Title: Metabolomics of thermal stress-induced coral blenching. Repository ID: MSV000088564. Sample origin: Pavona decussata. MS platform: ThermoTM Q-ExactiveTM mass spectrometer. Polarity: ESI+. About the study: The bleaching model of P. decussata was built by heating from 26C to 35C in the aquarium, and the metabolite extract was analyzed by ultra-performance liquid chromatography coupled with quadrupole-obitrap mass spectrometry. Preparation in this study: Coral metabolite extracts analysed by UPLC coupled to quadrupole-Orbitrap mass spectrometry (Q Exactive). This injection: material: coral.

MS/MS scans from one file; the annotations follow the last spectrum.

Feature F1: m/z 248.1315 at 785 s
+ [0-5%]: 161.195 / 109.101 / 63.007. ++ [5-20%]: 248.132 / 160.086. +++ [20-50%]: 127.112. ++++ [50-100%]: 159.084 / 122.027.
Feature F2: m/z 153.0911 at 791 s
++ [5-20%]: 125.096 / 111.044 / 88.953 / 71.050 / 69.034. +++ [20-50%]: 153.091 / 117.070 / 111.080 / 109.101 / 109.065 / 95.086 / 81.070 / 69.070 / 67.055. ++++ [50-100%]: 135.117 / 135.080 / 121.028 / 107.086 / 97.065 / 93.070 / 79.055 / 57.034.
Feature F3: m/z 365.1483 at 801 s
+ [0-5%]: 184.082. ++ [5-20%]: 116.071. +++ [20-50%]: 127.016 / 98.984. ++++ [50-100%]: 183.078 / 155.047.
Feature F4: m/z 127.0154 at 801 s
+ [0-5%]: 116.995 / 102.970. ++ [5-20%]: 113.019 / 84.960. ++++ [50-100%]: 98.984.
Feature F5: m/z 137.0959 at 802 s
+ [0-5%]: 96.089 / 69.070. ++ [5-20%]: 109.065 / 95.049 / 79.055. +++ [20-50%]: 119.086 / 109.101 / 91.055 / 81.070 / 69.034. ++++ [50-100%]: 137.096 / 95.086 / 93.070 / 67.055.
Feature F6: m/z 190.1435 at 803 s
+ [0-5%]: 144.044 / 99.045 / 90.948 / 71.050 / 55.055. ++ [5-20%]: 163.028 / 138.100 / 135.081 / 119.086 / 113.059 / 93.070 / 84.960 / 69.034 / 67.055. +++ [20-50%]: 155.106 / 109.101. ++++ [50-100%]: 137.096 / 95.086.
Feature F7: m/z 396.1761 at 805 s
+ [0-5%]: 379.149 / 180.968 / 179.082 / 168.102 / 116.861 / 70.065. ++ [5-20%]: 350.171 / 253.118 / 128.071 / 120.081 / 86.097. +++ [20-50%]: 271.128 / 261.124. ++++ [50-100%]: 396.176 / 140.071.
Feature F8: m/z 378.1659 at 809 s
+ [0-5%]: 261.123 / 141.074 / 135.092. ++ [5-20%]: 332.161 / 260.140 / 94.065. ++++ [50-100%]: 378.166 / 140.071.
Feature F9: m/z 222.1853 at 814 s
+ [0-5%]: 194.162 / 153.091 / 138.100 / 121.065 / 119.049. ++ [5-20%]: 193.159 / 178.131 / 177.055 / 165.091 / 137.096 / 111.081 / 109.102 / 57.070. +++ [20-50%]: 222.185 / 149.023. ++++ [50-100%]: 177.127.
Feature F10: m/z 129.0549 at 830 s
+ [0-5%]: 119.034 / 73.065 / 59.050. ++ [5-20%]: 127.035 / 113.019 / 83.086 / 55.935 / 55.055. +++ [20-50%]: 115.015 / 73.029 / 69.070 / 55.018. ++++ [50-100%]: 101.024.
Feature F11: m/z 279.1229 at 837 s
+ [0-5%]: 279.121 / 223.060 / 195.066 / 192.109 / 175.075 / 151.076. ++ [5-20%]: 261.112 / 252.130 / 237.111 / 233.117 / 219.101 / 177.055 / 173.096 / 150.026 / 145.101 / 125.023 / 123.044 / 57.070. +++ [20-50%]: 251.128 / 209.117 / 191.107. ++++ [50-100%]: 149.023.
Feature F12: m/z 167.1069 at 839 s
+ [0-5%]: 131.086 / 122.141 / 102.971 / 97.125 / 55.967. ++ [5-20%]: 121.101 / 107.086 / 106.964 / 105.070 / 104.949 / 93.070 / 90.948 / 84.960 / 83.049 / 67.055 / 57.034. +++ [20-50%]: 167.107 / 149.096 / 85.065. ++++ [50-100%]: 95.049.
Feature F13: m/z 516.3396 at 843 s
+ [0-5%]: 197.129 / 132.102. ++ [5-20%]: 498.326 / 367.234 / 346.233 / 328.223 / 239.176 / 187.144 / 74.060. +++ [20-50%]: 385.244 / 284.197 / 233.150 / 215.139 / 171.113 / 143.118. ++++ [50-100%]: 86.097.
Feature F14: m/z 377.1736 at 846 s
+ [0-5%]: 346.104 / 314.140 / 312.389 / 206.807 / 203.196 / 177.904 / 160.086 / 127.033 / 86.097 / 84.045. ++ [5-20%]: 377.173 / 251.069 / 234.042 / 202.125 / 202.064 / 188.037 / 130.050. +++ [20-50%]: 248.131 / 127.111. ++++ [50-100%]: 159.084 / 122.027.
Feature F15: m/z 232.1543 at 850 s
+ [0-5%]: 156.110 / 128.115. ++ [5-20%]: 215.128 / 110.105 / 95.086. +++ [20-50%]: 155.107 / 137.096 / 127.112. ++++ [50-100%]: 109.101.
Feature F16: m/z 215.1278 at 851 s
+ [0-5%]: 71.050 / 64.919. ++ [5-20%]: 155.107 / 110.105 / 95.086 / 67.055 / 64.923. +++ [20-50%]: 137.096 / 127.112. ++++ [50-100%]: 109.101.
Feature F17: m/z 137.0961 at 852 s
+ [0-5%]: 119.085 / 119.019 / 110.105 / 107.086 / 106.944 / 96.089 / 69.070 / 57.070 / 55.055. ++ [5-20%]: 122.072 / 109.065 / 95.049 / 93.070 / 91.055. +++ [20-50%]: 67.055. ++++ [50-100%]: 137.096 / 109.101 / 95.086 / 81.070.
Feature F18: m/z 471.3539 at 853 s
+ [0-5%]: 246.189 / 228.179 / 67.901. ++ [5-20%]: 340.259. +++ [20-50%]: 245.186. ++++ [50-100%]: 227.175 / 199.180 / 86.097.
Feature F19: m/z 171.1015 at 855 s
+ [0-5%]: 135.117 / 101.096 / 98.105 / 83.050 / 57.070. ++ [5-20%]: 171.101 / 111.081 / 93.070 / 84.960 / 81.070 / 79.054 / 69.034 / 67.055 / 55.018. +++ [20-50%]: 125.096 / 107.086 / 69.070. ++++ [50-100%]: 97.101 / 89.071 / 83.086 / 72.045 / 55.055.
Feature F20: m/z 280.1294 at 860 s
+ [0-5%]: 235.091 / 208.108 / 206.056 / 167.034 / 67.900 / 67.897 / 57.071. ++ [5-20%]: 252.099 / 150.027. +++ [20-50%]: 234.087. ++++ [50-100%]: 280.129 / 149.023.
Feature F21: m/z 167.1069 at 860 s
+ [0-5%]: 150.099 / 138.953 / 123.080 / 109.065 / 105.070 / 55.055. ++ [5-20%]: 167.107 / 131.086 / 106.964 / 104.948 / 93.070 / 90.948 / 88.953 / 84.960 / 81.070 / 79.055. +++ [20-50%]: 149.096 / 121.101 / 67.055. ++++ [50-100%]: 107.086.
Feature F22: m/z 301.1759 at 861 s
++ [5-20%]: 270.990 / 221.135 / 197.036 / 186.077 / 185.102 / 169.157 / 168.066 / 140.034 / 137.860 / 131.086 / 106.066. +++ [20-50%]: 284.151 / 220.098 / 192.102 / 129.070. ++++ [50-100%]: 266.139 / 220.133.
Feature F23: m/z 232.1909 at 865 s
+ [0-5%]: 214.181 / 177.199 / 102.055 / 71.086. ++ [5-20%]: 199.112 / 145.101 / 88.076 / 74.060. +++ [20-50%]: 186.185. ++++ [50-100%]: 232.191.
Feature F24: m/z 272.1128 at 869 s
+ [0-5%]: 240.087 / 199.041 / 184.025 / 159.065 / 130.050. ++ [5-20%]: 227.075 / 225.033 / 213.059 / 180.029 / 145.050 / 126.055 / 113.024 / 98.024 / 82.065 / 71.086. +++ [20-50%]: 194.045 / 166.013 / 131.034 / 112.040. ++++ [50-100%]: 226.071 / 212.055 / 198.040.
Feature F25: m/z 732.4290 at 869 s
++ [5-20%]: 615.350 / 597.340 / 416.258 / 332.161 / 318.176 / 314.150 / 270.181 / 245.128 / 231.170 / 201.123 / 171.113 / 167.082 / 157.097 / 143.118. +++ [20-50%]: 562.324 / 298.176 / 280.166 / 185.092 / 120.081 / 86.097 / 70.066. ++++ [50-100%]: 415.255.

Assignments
F1 (248.1315): C11H22NO3S+; most likely C11H21NO3S as [M+H]+. No structure assigned. Likely class: Carboxylic acids and derivatives.
Chance of each structure for C11H21NO3S [M+H]+: 0.10 CCCCCC(=O)CCSCC(N)C(=O)O (in silico); 0.90 other
Fragment ions: m/z 109.101 C8H13+ (loss of C3H9NO3S); m/z 122.027 C3H8NO2S+ (loss of C8H14O); m/z 127.112 C8H15O+ (loss of C3H7NO2S); m/z 159.084 C8H15OS+ (loss of C3H7NO2); m/z 248.132 precursor
F2 (153.0911): C9H13O2+; most likely C9H12O2 as [M+H]+. No structure assigned. (p = 0.75).
Chance of each structure for C9H12O2 [M+H]+: 0.07 2-Propenyl 2,4-hexadienoate, C=CCOC(=O)C=CC=CC; 0.04 [(2Z,4Z)-hepta-2,4,6-trienyl] acetate, C=CC=CC=CCOC(C)=O; 0.89 other
Fragment ions: m/z 57.034 C3H5O+ (loss of C6H8O); m/z 67.055 C5H7+ (loss of C4H6O2); m/z 69.034 C4H5O+ (loss of C5H8O); m/z 69.070 C5H9+ (loss of C4H4O2); m/z 71.050 C4H7O+ (loss of C5H6O); m/z 79.055 C6H7+ (loss of C3H6O2); m/z 81.070 C6H9+ (loss of C3H4O2); m/z 93.070 C7H9+ (loss of C2H4O2); m/z 95.086 C7H11+ (loss of C2H2O2); m/z 97.065 C6H9O+ (loss of C3H4O); m/z 107.086 C8H11+ (loss of CH2O2); m/z 109.065 C7H9O+ (loss of C2H4O); m/z 109.101 C8H13+ (loss of CO2); m/z 111.044 C6H7O2+ (loss of C3H6); m/z 111.080 C7H11O+ (loss of C2H2O); m/z 117.070 C9H9+ (loss of 2 H2O); m/z 125.096 C8H13O+ (loss of CO); m/z 135.080 C9H11O+ (loss of H2O); m/z 153.091 precursor
F3 (365.1483): Composition C12H31O8P2+; not identified further. Likely class: Organic phosphoric acids and derivatives. (p = 1.00).
Fragment ions: m/z 98.984 H4O4P+; m/z 127.016 C2H8O4P+; m/z 155.047 C4H12O4P+; m/z 183.078 C6H16O4P+ (loss of C6H15O4P)
F4 (127.0154): Composition C2H8O4P+; not identified further. May be an in-source fragment.
Fragment ions: m/z 98.984 H4O4P+ (loss of C2H4)
F5 (137.0959): Composition C9H13O+; not identified further. Co-elutes with F6, which gives this ion as a fragment: possibly formed in the source.
Fragment ions: m/z 67.055 C5H7+ (loss of C4H6O); m/z 69.034 C4H5O+ (loss of C5H8); m/z 69.070 C5H9+ (loss of C4H4O); m/z 79.055 C6H7+ (loss of C3H6O); m/z 81.070 C6H9+ (loss of C3H4O); m/z 91.055 C7H7+ (loss of C2H6O); m/z 93.070 C7H9+ (loss of C2H4O); m/z 95.049 C6H7O+ (loss of C3H6); m/z 95.086 C7H11+ (loss of C2H2O); m/z 109.065 C7H9O+ (loss of C2H4); m/z 109.101 C8H13+ (loss of CO); m/z 119.086 C9H11+ (loss of H2O); m/z 137.096 precursor
F6 (190.1435): C9H20NO3+; most likely C9H16O3 as [M+NH4]+. No structure assigned. (p = 0.95).
Fragment ions: m/z 67.055 C5H7+ (loss of C4H13NO3); m/z 69.034 C4H5O+ (loss of C5H15NO2); m/z 93.070 C7H9+ (loss of C2H11NO3); m/z 95.086 C7H11+ (loss of C2H9NO3); m/z 99.045 C5H7O2+ (loss of C4H13NO); m/z 109.101 C8H13+ (loss of CH7NO3); m/z 113.059 C6H9O2+ (loss of C3H11NO); m/z 119.086 C9H11+ (loss of H9NO3); m/z 137.096 C9H13O+ (loss of 2 H2O + NH3); m/z 155.106 C9H15O2+ (loss of H2O + NH3)
F7 (396.1761): Composition C18H26N3O7+; not identified further. (p = 0.96).
Fragment ions: m/z 70.065 C4H8N+; m/z 86.097 C5H12N+; m/z 120.081 C8H10N+; m/z 128.071 C6H10NO2+; m/z 140.071 C7H10NO2+; m/z 168.102 C9H14NO2+; m/z 179.082 C9H11N2O2+; m/z 253.118 C12H17N2O4+ (loss of C6H9NO3); m/z 261.124 C14H17N2O3+ (loss of C4H9NO4); m/z 271.128 C12H19N2O5+ (loss of C6H7NO2); m/z 350.171 C17H24N3O5+ (loss of CH2O2); m/z 396.176 precursor
F8 (378.1659): C18H24N3O6+; most likely C18H23N3O6 as [M+H]+. No structure assigned. (p = 0.71).
Fragment ions: m/z 94.065 C6H8N+; m/z 140.071 C7H10NO2+; m/z 260.140 C14H18N3O2+ (loss of C4H6O4); m/z 261.123 C14H17N2O3+ (loss of C4H7NO3); m/z 332.161 C17H22N3O4+ (loss of CH2O2); m/z 378.166 precursor
F9 (222.1853): Composition C14H24NO+; not identified further. Likely class: Benzene and substituted derivatives.
Fragment ions: m/z 57.070 C4H9+ (loss of C10H15NO); m/z 109.102 C8H13+ (loss of C6H11NO); m/z 111.081 C7H11O+ (loss of C7H13N); m/z 137.096 C9H13O+ (loss of C5H11N); m/z 177.127 C12H17O+ (loss of C2H7N); m/z 193.159 C13H21O+ (loss of CH3N); m/z 222.185 precursor
F10 (129.0549): Composition C6H9O3+; not identified further. May be an in-source fragment. (p = 0.99).
Fragment ions: m/z 55.018 C3H3O+ (loss of C3H6O2); m/z 55.055 C4H7+ (loss of C2H2O3); m/z 73.029 C3H5O2+ (loss of C3H4O); m/z 101.024 C4H5O3+ (loss of C2H4)
F11 (279.1229): C15H19O5+; most likely C15H18O5 as [M+H]+. No structure assigned.
Fragment ions: m/z 57.070 C4H9+; m/z 123.044 C7H7O2+ (loss of C8H12O3); m/z 125.023 C6H5O3+ (loss of C9H14O2); m/z 145.101 C11H13+ (loss of C4H6O5); m/z 149.023 C8H5O3+ (loss of C7H14O2); m/z 173.096 C12H13O+ (loss of C3H6O4); m/z 177.055 C10H9O3+ (loss of C5H10O2); m/z 191.107 C12H15O2+ (loss of C3H4O3); m/z 195.066 C10H11O4+ (loss of C5H8O); m/z 209.117 C12H17O3+ (loss of C3H2O2); m/z 219.101 C13H15O3+ (loss of C2H4O2); m/z 233.117 C14H17O3+ (loss of CH2O2); m/z 251.128 C14H19O4+ (loss of CO); m/z 279.121 precursor
F12 (167.1069): Composition C10H15O2+; not identified further.
Fragment ions: m/z 57.034 C3H5O+ (loss of C7H10O); m/z 67.055 C5H7+ (loss of C5H8O2); m/z 83.049 C5H7O+ (loss of C5H8O); m/z 85.065 C5H9O+ (loss of C5H6O); m/z 93.070 C7H9+ (loss of C3H6O2); m/z 95.049 C6H7O+ (loss of C4H8O); m/z 105.070 C8H9+ (loss of C2H6O2); m/z 107.086 C8H11+ (loss of C2H4O2); m/z 121.101 C9H13+ (loss of CH2O2); m/z 149.096 C10H13O+ (loss of H2O); m/z 167.107 precursor
F13 (516.3396): C24H46N5O7+; most likely C24H45N5O7 as [M+H]+. No structure assigned. Likely class: Carboxylic acids and derivatives.
Fragment ions: m/z 74.060 C3H8NO+; m/z 86.097 C5H12N+; m/z 132.102 C6H14NO2+; m/z 143.118 C7H15N2O+; m/z 171.113 C8H15N2O2+; m/z 187.144 C9H19N2O2+; m/z 215.139 C10H19N2O3+; m/z 233.150 C10H21N2O4+; m/z 239.176 C13H23N2O2+; m/z 284.197 C14H26N3O3+; m/z 328.223 C16H30N3O4+ (loss of C8H16N2O3); m/z 346.233 C16H32N3O5+ (loss of C8H14N2O2); m/z 367.234 C18H31N4O4+ (loss of C6H15NO3); m/z 385.244 C18H33N4O5+ (loss of C6H13NO2)
F14 (377.1736): C16H29N2O6S+; most likely C16H28N2O6S as [M+H]+. No structure assigned. Likely class: Carboxylic acids and derivatives. (p = 0.96).
Chance of each structure for C16H28N2O6S [M+H]+: 0.22 CCCCCC(=O)CCSCC(NC(=O)CCC(N)C(=O)O)C(=O)O (in silico); 0.78 other
Fragment ions: m/z 84.045 C4H6NO+; m/z 86.097 C5H12N+; m/z 122.027 C3H8NO2S+; m/z 127.033 C5H7N2S+; m/z 127.111 C8H15O+; m/z 130.050 C5H8NO3+; m/z 159.084 C8H15OS+; m/z 248.131 C11H22NO3S+ (loss of C5H7NO3); m/z 251.069 C8H15N2O5S+ (loss of C8H14O); m/z 377.173 precursor
F15 (232.1543): Composition C11H22NO4+; not identified further.
Fragment ions: m/z 95.086 C7H11+ (loss of C4H11NO4); m/z 109.101 C8H13+ (loss of C3H9NO4); m/z 127.112 C8H15O+ (loss of C3H7NO3); m/z 137.096 C9H13O+ (loss of C2H9NO3); m/z 155.107 C9H15O2+ (loss of C2H7NO2); m/z 215.128 C11H19O4+ (loss of NH3)
F16 (215.1278): C11H19O4+; most likely C11H18O4 as [M+H]+. No structure assigned. (p = 0.94).
Fragment ions: m/z 67.055 C5H7+ (loss of C6H12O4); m/z 95.086 C7H11+ (loss of C4H8O4); m/z 109.101 C8H13+ (loss of C3H6O4); m/z 127.112 C8H15O+ (loss of C3H4O3); m/z 137.096 C9H13O+ (loss of C2H6O3); m/z 155.107 C9H15O2+ (loss of C2H4O2)
F17 (137.0961): Composition C9H13O+; not identified further.
Fragment ions: m/z 67.055 C5H7+ (loss of C4H6O); m/z 81.070 C6H9+ (loss of C3H4O); m/z 91.055 C7H7+ (loss of C2H6O); m/z 93.070 C7H9+ (loss of C2H4O); m/z 95.049 C6H7O+ (loss of C3H6); m/z 95.086 C7H11+ (loss of C2H2O); m/z 107.086 C8H11+ (loss of CH2O); m/z 109.065 C7H9O+ (loss of C2H4); m/z 109.101 C8H13+ (loss of CO); m/z 119.085 C9H11+ (loss of H2O); m/z 137.096 precursor
F18 (471.3539): C24H47N4O5+; most likely C24H46N4O5 as [M+H]+. No structure assigned.
Fragment ions: m/z 86.097 C5H12N+; m/z 199.180 C11H23N2O+; m/z 227.175 C12H23N2O2+; m/z 245.186 C12H25N2O3+; m/z 340.259 C18H34N3O3+ (loss of C6H13NO2)
F19 (171.1015): Composition C9H15O3+; not identified further. Likely class: Lactones.
Fragment ions: m/z 55.018 C3H3O+ (loss of C6H12O2); m/z 55.055 C4H7+ (loss of C5H8O3); m/z 67.055 C5H7+ (loss of C4H8O3); m/z 69.034 C4H5O+ (loss of C5H10O2); m/z 69.070 C5H9+ (loss of C4H6O3); m/z 79.054 C6H7+ (loss of C3H8O3); m/z 81.070 C6H9+ (loss of C3H6O3); m/z 83.086 C6H11+ (loss of C3H4O3); m/z 93.070 C7H9+ (loss of C2H6O3); m/z 97.101 C7H13+ (loss of C2H2O3); m/z 107.086 C8H11+ (loss of CH2O2 + H2O); m/z 111.081 C7H11O+ (loss of C2H4O2); m/z 125.096 C8H13O+ (loss of CH2O2); m/z 171.101 precursor
F20 (280.1294): Level 4: C13H17N3O4 | [M+H]+.
Fragment ions: m/z 57.071 C4H9+; m/z 149.023 C8H5O3+ (loss of C5H13N3O); m/z 206.056 C9H8N3O3+ (loss of C4H10O); m/z 208.108 C10H14N3O2+ (loss of C3H4O2); m/z 234.087 C11H12N3O3+ (loss of C2H6O); m/z 252.099 C11H14N3O4+ (loss of C2H4); m/z 280.129 precursor
F21 (167.1069): Composition C10H15O2+; not identified further.
Fragment ions: m/z 55.055 C4H7+ (loss of C6H8O2); m/z 67.055 C5H7+ (loss of C5H8O2); m/z 79.055 C6H7+ (loss of C4H8O2); m/z 81.070 C6H9+ (loss of C4H6O2); m/z 93.070 C7H9+ (loss of C3H6O2); m/z 105.070 C8H9+ (loss of C2H6O2); m/z 107.086 C8H11+ (loss of C2H4O2); m/z 109.065 C7H9O+ (loss of C3H6O); m/z 121.101 C9H13+ (loss of CH2O2); m/z 123.080 C8H11O+ (loss of C2H4O); m/z 131.086 C10H11+ (loss of 2 H2O); m/z 149.096 C10H13O+ (loss of H2O); m/z 167.107 precursor
F22 (301.1759): C14H25N2O5+; most likely C14H21NO5 as [M+NH4]+. No structure assigned.
Fragment ions: m/z 106.066 C7H8N+ (loss of C7H17NO5); m/z 129.070 C10H9+ (loss of C4H16N2O5); m/z 131.086 C10H11+ (loss of C4H14N2O5); m/z 140.034 C6H6NO3+ (loss of C8H19NO2); m/z 168.066 C8H10NO3+ (loss of C6H15NO2); m/z 186.077 C8H12NO4+ (loss of C6H13NO); m/z 192.102 C11H14NO2+ (loss of C3H11NO3); m/z 220.098 C12H14NO3+ (loss of C2H11NO2); m/z 220.133 C13H18NO2+ (loss of CH7NO3); m/z 266.139 C14H20NO4+ (loss of H2O + NH3); m/z 284.151 C14H22NO5+ (loss of NH3)
F23 (232.1909): C12H26NO3+; most likely C12H25NO3 as [M+H]+. No structure assigned. Likely class: Carboxylic acids and derivatives.
Chance of each structure for C12H25NO3 [M+H]+: 0.16 CCCCCCCCN(CCO)CC(=O)O (in silico); 0.84 other
Fragment ions: m/z 71.086 C5H11+ (loss of C7H15NO3); m/z 74.060 C3H8NO+ (loss of C9H18O2); m/z 88.076 C4H10NO+ (loss of C8H16O2); m/z 102.055 C4H8NO2+ (loss of C8H18O); m/z 186.185 C11H24NO+ (loss of CH2O2); m/z 214.181 C12H24NO2+ (loss of H2O); m/z 232.191 precursor
F24 (272.1128): C12H18NO6+; most likely C12H17NO6 as [M+H]+. No structure assigned.
Fragment ions: m/z 71.086 C5H11+; m/z 82.065 C5H8N+ (loss of C7H10O6); m/z 98.024 C4H4NO2+ (loss of C8H14O4); m/z 112.040 C5H6NO2+ (loss of C7H12O4); m/z 113.024 C5H5O3+ (loss of C7H13NO3); m/z 126.055 C6H8NO2+ (loss of C6H10O4); m/z 130.050 C5H8NO3+ (loss of C7H10O3); m/z 131.034 C5H7O4+ (loss of C7H11NO2); m/z 145.050 C6H9O4+ (loss of C6H9NO2); m/z 159.065 C7H11O4+ (loss of C5H7NO2); m/z 194.045 C9H8NO4+ (loss of C3H10O2); m/z 198.040 C8H8NO5+ (loss of C4H10O); m/z 212.055 C9H10NO5+ (loss of C3H8O); m/z 226.071 C10H12NO5+ (loss of C2H6O); m/z 240.087 C11H14NO5+ (loss of CH4O)
F25 (732.4290): C36H58N7O9+; most likely C36H57N7O9 as [M+H]+. No structure assigned.
Fragment ions: m/z 70.066 C4H8N+; m/z 86.097 C5H12N+; m/z 120.081 C8H10N+; m/z 143.118 C7H15N2O+; m/z 157.097 C7H13N2O2+; m/z 167.082 C8H11N2O2+; m/z 171.113 C8H15N2O2+; m/z 185.092 C8H13N2O3+; m/z 201.123 C9H17N2O3+; m/z 231.170 C11H23N2O3+; m/z 245.128 C14H17N2O2+; m/z 280.166 C14H22N3O3+; m/z 298.176 C14H24N3O4+; m/z 332.161 C17H22N3O4+; m/z 415.255 C19H35N4O6+; m/z 562.324 C28H44N5O7+ (loss of C8H14N2O2); m/z 597.340 C31H45N6O6+ (loss of C5H13NO3); m/z 615.350 C31H47N6O7+ (loss of C5H11NO2)
